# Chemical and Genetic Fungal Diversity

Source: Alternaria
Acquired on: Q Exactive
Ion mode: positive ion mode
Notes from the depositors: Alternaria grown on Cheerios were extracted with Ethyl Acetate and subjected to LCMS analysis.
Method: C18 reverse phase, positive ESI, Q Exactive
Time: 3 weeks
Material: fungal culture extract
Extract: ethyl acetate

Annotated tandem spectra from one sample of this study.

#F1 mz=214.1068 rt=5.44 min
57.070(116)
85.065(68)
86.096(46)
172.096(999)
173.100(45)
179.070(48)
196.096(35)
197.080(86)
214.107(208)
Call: Ion formula C10H16NO4+; adduct and structure open.
Annotated peaks: 57.070 C4H9+; 85.065 C5H9O+; 86.096 C5H12N+; 172.096 C8H14NO3+ loss of C2H2O; 179.070 C10H11O3+ loss of H2O + NH3; 197.080 C10H13O4+ loss of NH3; 214.107 C10H16NO4+ (precursor)

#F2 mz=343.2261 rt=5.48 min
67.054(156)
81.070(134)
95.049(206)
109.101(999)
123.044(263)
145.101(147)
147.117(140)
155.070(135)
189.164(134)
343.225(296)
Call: Ion formula C22H31O3+; adduct and structure open.
Annotated peaks: 67.054 C5H7+; 81.070 C6H9+; 95.049 C6H7O+; 109.101 C8H13+; 123.044 C7H7O2+; 145.101 C11H13+; 147.117 C11H15+; 155.070 C8H11O3+; 189.164 C14H21+; 343.225 C22H31O3+ (precursor)

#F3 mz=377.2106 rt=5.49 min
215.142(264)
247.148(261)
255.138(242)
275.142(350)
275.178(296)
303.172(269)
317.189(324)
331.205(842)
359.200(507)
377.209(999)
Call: Ion formula C25H29O3+; adduct and structure open.
Annotated peaks: 215.142 C15H19O+; 247.148 C19H19+; 255.138 C17H19O2+; 275.142 C20H19O+; 317.189 C23H25O+ loss of C2H4O2; 331.205 C24H27O+ loss of CH2O2; 359.200 C25H27O2+ loss of H2O; 377.209 C25H29O3+ (precursor)

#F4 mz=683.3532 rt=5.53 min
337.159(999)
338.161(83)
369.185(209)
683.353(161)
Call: No confident match or formula.

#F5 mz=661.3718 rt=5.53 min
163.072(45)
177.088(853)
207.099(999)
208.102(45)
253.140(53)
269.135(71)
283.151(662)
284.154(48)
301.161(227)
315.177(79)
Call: Unassigned.

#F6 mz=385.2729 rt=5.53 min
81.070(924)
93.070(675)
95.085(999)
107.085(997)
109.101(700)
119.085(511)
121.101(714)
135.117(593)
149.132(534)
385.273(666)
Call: Ion formula C25H37O3+; adduct and structure open.
Annotated peaks: 81.070 C6H9+; 93.070 C7H9+; 95.085 C7H11+; 107.085 C8H11+; 109.101 C8H13+; 119.085 C9H11+; 121.101 C9H13+; 135.117 C10H15+; 149.132 C11H17+; 385.273 C25H37O3+ (precursor)

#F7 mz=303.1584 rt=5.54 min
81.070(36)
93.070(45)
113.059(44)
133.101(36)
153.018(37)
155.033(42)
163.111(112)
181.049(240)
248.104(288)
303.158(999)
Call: Ion formula C18H23O4+; adduct and structure open.
Annotated peaks: 81.070 C6H9+; 93.070 C7H9+; 113.059 C6H9O2+; 133.101 C10H13+; 153.018 C7H5O4+; 155.033 C7H7O4+; 163.111 C11H15O+; 181.049 C9H9O4+; 248.104 C14H16O4+•; 303.158 C18H23O4+ (precursor)

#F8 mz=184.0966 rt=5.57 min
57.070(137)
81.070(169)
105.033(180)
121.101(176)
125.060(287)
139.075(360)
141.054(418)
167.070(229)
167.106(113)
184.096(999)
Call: C9H14NO3+; most likely C9H13NO3 as [M+H]+. No structure assigned.
Possible structures for C9H13NO3 [M+H]+ (probability): 0.19 3-Aipta, CC(=O)C1=C(O)C(C(C)C)NC1=O; 0.81 something else
Annotated peaks: 57.070 C4H9+; 81.070 C6H9+; 105.033 C7H5O+ loss of C2H9NO2; 125.060 C7H9O2+ loss of C2H5NO; 139.075 C8H11O2+ loss of CH3NO; 141.054 C7H9O3+ loss of C2H5N; 167.070 C9H11O3+ loss of NH3; 184.096 C9H14NO3+ (precursor)

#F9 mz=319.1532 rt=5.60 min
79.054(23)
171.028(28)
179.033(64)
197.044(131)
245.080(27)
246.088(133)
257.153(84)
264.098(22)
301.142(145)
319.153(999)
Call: C18H23O5+; most likely C18H22O5 as [M+H]+. No structure assigned.
Annotated peaks: 79.054 C6H7+; 171.028 C7H7O5+; 179.033 C9H7O4+; 197.044 C9H9O5+; 245.080 C14H13O4+ loss of C4H10O; 246.088 C14H14O4+•; 257.153 C17H21O2+ loss of CH2O3; 264.098 C14H16O5+•; 301.142 C18H21O4+ loss of H2O; 319.153 C18H23O5+ (precursor)

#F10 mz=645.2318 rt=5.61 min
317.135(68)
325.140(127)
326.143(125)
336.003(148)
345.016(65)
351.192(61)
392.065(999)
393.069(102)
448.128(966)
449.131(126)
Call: No annotation.

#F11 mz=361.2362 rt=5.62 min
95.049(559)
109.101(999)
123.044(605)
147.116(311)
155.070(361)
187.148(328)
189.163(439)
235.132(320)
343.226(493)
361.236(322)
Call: Ion formula C22H33O4+; adduct and structure open. Class: Prenol lipids.
Annotated peaks: 95.049 C6H7O+; 109.101 C8H13+; 123.044 C7H7O2+; 147.116 C11H15+; 155.070 C8H11O3+; 187.148 C14H19+; 189.163 C14H21+; 235.132 C14H19O3+; 343.226 C22H31O3+ loss of H2O; 361.236 C22H33O4+ (precursor)

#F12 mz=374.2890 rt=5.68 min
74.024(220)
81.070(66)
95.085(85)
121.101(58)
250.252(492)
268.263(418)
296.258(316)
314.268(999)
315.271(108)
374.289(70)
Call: C20H40NO5+; most likely C20H39NO5 as [M+H]+. No structure assigned. Class: Carboxylic acids and derivatives.
Possible structures for C20H39NO5 [M+H]+ (probability): 0.12 CCCCCCCCCCCCCC(CC(O)C(N)C(=O)O)OC(C)=O (in silico); 0.88 something else
Annotated peaks: 74.024 C2H4NO2+; 81.070 C6H9+; 95.085 C7H11+; 121.101 C9H13+; 250.252 C17H32N+; 268.263 C17H34NO+; 296.258 C18H34NO2+ loss of C2H6O3; 314.268 C18H36NO3+ loss of C2H4O2; 374.289 C20H40NO5+ (precursor)

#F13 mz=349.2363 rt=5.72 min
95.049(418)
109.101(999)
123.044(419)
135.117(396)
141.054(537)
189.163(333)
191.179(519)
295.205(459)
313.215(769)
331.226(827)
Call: Ion formula C21H33O4+; adduct and structure open. Class: Prenol lipids.
Annotated peaks: 95.049 C6H7O+; 109.101 C8H13+; 123.044 C7H7O2+; 135.117 C10H15+; 141.054 C7H9O3+; 189.163 C14H21+; 191.179 C14H23+; 295.205 C21H27O+ loss of 3 H2O; 313.215 C21H29O2+ loss of 2 H2O; 331.226 C21H31O3+ loss of H2O

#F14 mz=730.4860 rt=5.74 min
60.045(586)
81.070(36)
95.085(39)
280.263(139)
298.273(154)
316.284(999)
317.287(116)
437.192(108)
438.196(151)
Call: Unassigned.

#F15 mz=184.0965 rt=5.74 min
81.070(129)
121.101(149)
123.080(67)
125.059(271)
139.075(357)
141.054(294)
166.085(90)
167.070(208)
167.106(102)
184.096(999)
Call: C9H14NO3+; most likely C9H13NO3 as [M+H]+. No structure assigned.
Possible structures for C9H13NO3 [M+H]+ (probability): 0.19 3-Aipta, CC(=O)C1=C(O)C(C(C)C)NC1=O; 0.81 something else
Annotated peaks: 81.070 C6H9+; 123.080 C8H11O+ loss of CH3NO2; 125.059 C7H9O2+ loss of C2H5NO; 139.075 C8H11O2+ loss of CH3NO; 141.054 C7H9O3+ loss of C2H5N; 166.085 C9H12NO2+ loss of H2O; 167.070 C9H11O3+ loss of NH3; 184.096 C9H14NO3+ (precursor)

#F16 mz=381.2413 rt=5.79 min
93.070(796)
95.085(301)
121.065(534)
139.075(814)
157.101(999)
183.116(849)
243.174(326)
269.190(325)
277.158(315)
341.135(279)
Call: Ion formula C25H33O3+; adduct and structure open.
Annotated peaks: 93.070 C7H9+; 95.085 C7H11+; 121.065 C8H9O+; 139.075 C8H11O2+; 157.101 C12H13+; 183.116 C14H15+; 243.174 C17H23O+; 269.190 C19H25O+; 277.158 C20H21O+

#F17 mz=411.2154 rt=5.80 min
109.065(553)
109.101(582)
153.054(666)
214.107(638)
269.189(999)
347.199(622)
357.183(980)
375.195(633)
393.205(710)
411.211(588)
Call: No annotation.

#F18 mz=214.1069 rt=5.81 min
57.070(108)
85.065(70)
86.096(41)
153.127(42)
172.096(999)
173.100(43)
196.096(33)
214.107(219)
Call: Ion formula C10H16NO4+; adduct and structure open.
Annotated peaks: 57.070 C4H9+; 85.065 C5H9O+; 86.096 C5H12N+; 172.096 C8H14NO3+ loss of C2H2O; 214.107 C10H16NO4+ (precursor)

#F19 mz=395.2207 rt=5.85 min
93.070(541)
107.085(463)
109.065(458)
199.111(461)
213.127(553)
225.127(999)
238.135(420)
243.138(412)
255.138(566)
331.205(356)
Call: Ion formula probably C25H31O4+.
Annotated peaks: 93.070 C7H9+; 107.085 C8H11+; 109.065 C7H9O+; 199.111 C14H15O+; 213.127 C15H17O+; 225.127 C16H17O+; 238.135 C17H18O+•; 243.138 C16H19O2+; 255.138 C17H19O2+; 331.205 C24H27O+ loss of CH2O2 + H2O

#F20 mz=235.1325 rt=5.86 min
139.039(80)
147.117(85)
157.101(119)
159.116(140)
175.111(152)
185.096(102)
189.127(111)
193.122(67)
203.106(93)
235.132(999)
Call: Ion formula C14H19O3+; adduct and structure open. Class: Pyrans.
Annotated peaks: 139.039 C7H7O3+ loss of C7H12; 147.117 C11H15+ loss of C3H4O3; 157.101 C12H13+ loss of C2H6O3; 159.116 C12H15+ loss of C2H4O3; 175.111 C12H15O+ loss of C2H4O2; 185.096 C13H13O+ loss of CH6O2; 189.127 C13H17O+ loss of CH2O2; 193.122 C12H17O2+ loss of C2H2O; 203.106 C13H15O2+ loss of CH4O; 235.132 C14H19O3+ (precursor)

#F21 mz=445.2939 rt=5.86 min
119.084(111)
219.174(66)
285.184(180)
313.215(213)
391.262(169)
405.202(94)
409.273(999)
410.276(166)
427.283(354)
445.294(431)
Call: Ion formula C27H41O5+; adduct and structure open.
Annotated peaks: 219.174 C15H23O+; 285.184 C19H25O2+; 313.215 C21H29O2+; 391.262 C27H35O2+ loss of 3 H2O; 409.273 C27H37O3+ loss of 2 H2O; 427.283 C27H39O4+ loss of H2O; 445.294 C27H41O5+ (precursor)

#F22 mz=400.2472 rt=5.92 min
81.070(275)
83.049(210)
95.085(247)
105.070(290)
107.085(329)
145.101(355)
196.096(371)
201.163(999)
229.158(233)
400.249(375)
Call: C24H33NO4, [M+H]+: Altersetin or an isomer (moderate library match). CC=CC=CC1C=CC2CC(C)CCC2C1(C)C(O)=C1C(=O)C(C(C)O)N=C1O The isomer CC=CC=CC1C=CC2CC(C)CCC2C1(C)C(=O)c1c(O)[nH]c(C(C)O)c1O fits about as well. Class: Organoheterocyclic compounds / Pyrrolines.
Annotated peaks: 81.070 C6H9+; 95.085 C7H11+; 105.070 C8H9+; 107.085 C8H11+; 145.101 C11H13+; 196.096 C10H14NO3+; 201.163 C15H21+; 400.249 C24H34NO4+ (precursor)

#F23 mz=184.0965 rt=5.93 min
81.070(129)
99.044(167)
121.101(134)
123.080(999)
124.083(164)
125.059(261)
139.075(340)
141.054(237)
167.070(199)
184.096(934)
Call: Ion formula C9H14NO3+; adduct and structure open.
Annotated peaks: 81.070 C6H9+; 99.044 C5H7O2+ loss of C4H7NO; 123.080 C8H11O+ loss of CH3NO2; 125.059 C7H9O2+ loss of C2H5NO; 139.075 C8H11O2+ loss of CH3NO; 141.054 C7H9O3+ loss of C2H5N; 167.070 C9H11O3+ loss of NH3; 184.096 C9H14NO3+ (precursor)

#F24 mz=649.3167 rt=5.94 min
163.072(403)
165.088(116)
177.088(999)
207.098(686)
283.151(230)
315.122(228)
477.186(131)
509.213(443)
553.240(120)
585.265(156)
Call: No annotation.

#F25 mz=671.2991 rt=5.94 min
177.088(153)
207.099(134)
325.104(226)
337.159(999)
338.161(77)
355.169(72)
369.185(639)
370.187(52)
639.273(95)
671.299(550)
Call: No confident match or formula.

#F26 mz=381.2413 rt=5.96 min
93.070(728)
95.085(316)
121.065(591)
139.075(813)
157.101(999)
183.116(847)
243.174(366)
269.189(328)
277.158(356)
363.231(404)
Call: Ion formula C25H33O3+; adduct and structure open.
Annotated peaks: 93.070 C7H9+; 95.085 C7H11+; 121.065 C8H9O+; 139.075 C8H11O2+; 157.101 C12H13+; 183.116 C14H15+; 243.174 C17H23O+; 269.189 C19H25O+; 277.158 C20H21O+; 363.231 C25H31O2+ loss of H2O

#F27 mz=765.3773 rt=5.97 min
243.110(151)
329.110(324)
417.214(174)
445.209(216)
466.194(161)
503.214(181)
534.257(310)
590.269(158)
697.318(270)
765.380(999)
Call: No annotation.

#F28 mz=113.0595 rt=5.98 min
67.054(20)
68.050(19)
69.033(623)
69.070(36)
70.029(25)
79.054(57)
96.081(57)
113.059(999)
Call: Ion formula C6H9O2+; adduct and structure open. Possibly formed in the source.
Annotated peaks: 69.033 C4H5O+ loss of C2H4O; 69.070 C5H9+ loss of CO2; 113.059 C6H9O2+ (precursor)

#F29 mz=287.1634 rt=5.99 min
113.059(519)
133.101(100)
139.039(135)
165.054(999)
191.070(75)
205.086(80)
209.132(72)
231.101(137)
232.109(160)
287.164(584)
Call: Ion formula C18H23O3+; adduct and structure open.
Annotated peaks: 113.059 C6H9O2+; 133.101 C10H13+; 139.039 C7H7O3+; 165.054 C9H9O3+; 191.070 C11H11O3+ loss of C7H12; 205.086 C12H13O3+ loss of C6H10; 209.132 C16H17+ loss of C2H6O3; 231.101 C14H15O3+ loss of C4H8; 232.109 C14H16O3+•; 287.164 C18H23O3+ (precursor)

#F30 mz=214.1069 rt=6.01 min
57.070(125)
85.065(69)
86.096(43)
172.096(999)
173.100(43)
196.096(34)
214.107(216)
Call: Ion formula C10H16NO4+; adduct and structure open.
Annotated peaks: 57.070 C4H9+; 85.065 C5H9O+; 86.096 C5H12N+; 172.096 C8H14NO3+ loss of C2H2O; 214.107 C10H16NO4+ (precursor)

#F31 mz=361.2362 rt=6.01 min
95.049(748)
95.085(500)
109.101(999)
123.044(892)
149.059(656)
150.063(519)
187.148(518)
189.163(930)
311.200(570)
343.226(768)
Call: Ion formula C22H33O4+; adduct and structure open.
Annotated peaks: 95.049 C6H7O+; 95.085 C7H11+; 109.101 C8H13+; 123.044 C7H7O2+; 149.059 C9H9O2+; 187.148 C14H19+; 189.163 C14H21+; 311.200 C21H27O2+ loss of CH6O2; 343.226 C22H31O3+ loss of H2O

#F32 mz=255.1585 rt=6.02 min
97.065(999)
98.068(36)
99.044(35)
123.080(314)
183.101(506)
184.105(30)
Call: Ion formula probably C14H23O4+.
Annotated peaks: 97.065 C6H9O+; 123.080 C8H11O+; 183.101 C10H15O3+ loss of C4H8O

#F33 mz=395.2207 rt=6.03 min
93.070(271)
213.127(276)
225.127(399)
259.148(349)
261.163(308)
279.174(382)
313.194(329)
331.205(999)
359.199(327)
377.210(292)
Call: Ion formula C25H31O4+; adduct and structure open.
Annotated peaks: 93.070 C7H9+; 213.127 C15H17O+; 225.127 C16H17O+; 259.148 C20H19+; 261.163 C20H21+; 279.174 C20H23O+; 313.194 C24H25+ loss of CH6O4; 331.205 C24H27O+ loss of CH2O2 + H2O; 359.199 C25H27O2+ loss of 2 H2O; 377.210 C25H29O3+ loss of H2O

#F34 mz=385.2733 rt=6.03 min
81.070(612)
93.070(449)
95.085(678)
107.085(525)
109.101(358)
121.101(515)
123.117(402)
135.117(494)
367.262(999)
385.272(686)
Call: Ion formula C25H37O3+; adduct and structure open.
Annotated peaks: 81.070 C6H9+; 93.070 C7H9+; 95.085 C7H11+; 107.085 C8H11+; 109.101 C8H13+; 121.101 C9H13+; 123.117 C9H15+; 135.117 C10H15+; 367.262 C25H35O2+ loss of H2O; 385.272 C25H37O3+ (precursor)

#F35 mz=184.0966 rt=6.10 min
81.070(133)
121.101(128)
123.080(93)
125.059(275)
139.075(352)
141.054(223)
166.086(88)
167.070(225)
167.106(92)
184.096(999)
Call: C9H14NO3+; most likely C9H13NO3 as [M+H]+. No structure assigned.
Possible structures for C9H13NO3 [M+H]+ (probability): 0.10 3-Aipta, CC(=O)C1=C(O)C(C(C)C)NC1=O; 0.90 something else
Annotated peaks: 81.070 C6H9+; 123.080 C8H11O+ loss of CH3NO2; 125.059 C7H9O2+ loss of C2H5NO; 139.075 C8H11O2+ loss of CH3NO; 141.054 C7H9O3+ loss of C2H5N; 166.086 C9H12NO2+ loss of H2O; 167.070 C9H11O3+ loss of NH3; 184.096 C9H14NO3+ (precursor)

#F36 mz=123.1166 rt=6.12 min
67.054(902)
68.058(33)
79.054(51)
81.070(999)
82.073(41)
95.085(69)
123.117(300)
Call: Ion formula C9H15+; adduct and structure open.
Annotated peaks: 67.054 C5H7+ loss of C4H8; 79.054 C6H7+ loss of C3H8; 81.070 C6H9+ loss of C3H6; 95.085 C7H11+ loss of C2H4; 123.117 C9H15+ (precursor)

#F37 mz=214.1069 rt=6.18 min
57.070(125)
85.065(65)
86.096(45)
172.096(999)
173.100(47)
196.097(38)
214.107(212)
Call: Ion formula C10H16NO4+; adduct and structure open.
Annotated peaks: 57.070 C4H9+; 85.065 C5H9O+; 86.096 C5H12N+; 172.096 C8H14NO3+ loss of C2H2O; 214.107 C10H16NO4+ (precursor)

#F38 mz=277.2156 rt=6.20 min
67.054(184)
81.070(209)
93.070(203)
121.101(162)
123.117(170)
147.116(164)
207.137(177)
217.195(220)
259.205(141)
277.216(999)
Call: Ion formula C18H29O2+; adduct and structure open. Class: Fatty Acyls.
Annotated peaks: 67.054 C5H7+; 81.070 C6H9+; 93.070 C7H9+; 121.101 C9H13+; 123.117 C9H15+; 147.116 C11H15+; 207.137 C13H19O2+ loss of C5H10; 217.195 C16H25+ loss of C2H4O2; 259.205 C18H27O+ loss of H2O; 277.216 C18H29O2+ (precursor)
